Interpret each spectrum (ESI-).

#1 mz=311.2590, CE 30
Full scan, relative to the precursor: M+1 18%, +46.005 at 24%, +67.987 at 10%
Main peaks [over 15%]: 223.207 [C15H27O- loss of C4H8O2], 311.261 [precursor] | Other peaks [up to 15%]: 59.014 [C2H3O2-], 66.996
Call: The ion is C19H35O3-. (p = 0.98). It comes off at 230 s.

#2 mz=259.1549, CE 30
Main peaks [over 15%]: 59.014 [C2H3O2-], 87.009 [C3H3O3- loss of C10H20O2], 99.045 [C5H7O2- loss of C8H16O3], 143.071 [C7H11O3- loss of C6H12O2], 204.873, 259.154 [precursor] | Other peaks [up to 15%]: 111.082 [C7H11O- loss of C6H12O4]
Call: The ion is C13H23O5-. (p = 1.00). It comes off at 229 s.

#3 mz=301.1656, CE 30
Main peaks [over 15%]: 50.030, 59.014 [C2H3O2-], 87.009 [C3H3O3-], 301.167 [precursor]
Call: The ion is C15H25O6-. (p = 0.94). It comes off at 232 s.

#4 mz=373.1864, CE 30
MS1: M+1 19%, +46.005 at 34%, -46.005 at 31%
Main peaks [over 15%]: 59.014 [C2H3O2-], 87.009 [C3H3O3-] | Other peaks [up to 15%]: 135.066 [C5H11O4-], 249.037, 255.143
Call: The ion is C18H29O8-. (p = 0.93). It comes off at 232 s.

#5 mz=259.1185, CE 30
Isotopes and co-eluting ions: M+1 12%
Main peaks [over 15%]: 59.014 [C2H3O2-], 87.009 [C3H3O3- loss of C9H16O3], 97.066 [C6H9O- loss of C6H10O5], 99.045 [C5H7O2- loss of C7H12O4], 111.082 [C7H11O- loss of C5H8O5], 113.061 [C6H9O2- loss of C6H10O4], 143.072 [C7H11O3- loss of C5H8O3], 259.119 [precursor] | Other peaks [up to 15%]: 73.030 [C3H5O2- loss of C9H14O4], 136.917, 157.181
Call: The ion is C12H19O6-. (p = 1.00). It comes off at 232 s.

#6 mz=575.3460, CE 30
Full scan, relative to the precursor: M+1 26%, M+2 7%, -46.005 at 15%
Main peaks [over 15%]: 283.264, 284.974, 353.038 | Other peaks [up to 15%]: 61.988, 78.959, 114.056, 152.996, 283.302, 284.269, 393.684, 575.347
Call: Not annotated. It comes off at 232 s.

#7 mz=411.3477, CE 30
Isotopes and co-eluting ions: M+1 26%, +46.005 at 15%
Main peaks [over 15%]: 411.350 [precursor] | Other peaks [up to 15%]: 59.014 [C2H3O2-], 153.890, 393.338 [C25H45O3- loss of H2O]
Call: The ion is C25H47O4-. Likely class: Fatty Acyls. (p = 0.98). It comes off at 231 s.

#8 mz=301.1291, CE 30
Main peaks [over 15%]: 59.014 [C2H3O2-], 87.009 [C3H3O3-], 301.129 [precursor]
Call: The ion is C14H21O7-. (p = 0.90). It comes off at 229 s.

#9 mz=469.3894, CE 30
Main peaks [over 15%]: 59.014 [C2H3O2-], 273.810, 451.379 [C28H51O4- loss of H2O], 469.391 [precursor] | Other peaks [up to 15%]: 70.080
Call: The ion is C28H53O5-. (p = 0.91). It comes off at 231 s.

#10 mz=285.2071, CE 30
Main peaks [over 15%]: 59.014 [C2H3O2-], 62.960, 87.009 [C3H3O3- loss of C13H26O], 218.986, 285.208 [precursor]
Call: The ion is C16H29O4-. (p = 0.97). It comes off at 230 s.

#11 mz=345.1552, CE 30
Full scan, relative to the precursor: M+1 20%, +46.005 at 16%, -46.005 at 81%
Main peaks [over 15%]: 59.014 [C2H3O2-], 84.110, 87.009 [C3H3O3-], 113.061 [C6H9O2-], 345.154 [precursor] | Other peaks [up to 15%]: 192.893
Call: The ion is C16H25O8-. (p = 0.92). It comes off at 231 s.

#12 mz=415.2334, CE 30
Main peaks [over 15%]: 59.014 [C2H3O2-], 143.073 | Other peaks [up to 15%]: 52.061, 87.009 [C3H3O3-], 97.067 [C6H9O-], 130.884
Call: The ion is C21H35O8-. (p = 0.98). It comes off at 230 s.

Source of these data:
Organism or sample type: Caenorhabditis elegans
Mass spectrometer: Thermo Orbitrap ID-X Tribrid
Study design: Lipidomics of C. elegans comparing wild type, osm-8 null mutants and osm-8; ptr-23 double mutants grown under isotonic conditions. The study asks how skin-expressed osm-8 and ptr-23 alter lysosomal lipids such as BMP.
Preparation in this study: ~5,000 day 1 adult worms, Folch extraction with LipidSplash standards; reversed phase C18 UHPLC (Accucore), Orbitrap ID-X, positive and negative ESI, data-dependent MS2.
Sample metadata: time: day 1 adult; method: negative mode lipidomics, C18; material: whole worms (day 1 adults); medium: NGM plates with OP50, 51 mM NaCl; genotype: osm-8(dr170) mutant
Dataset: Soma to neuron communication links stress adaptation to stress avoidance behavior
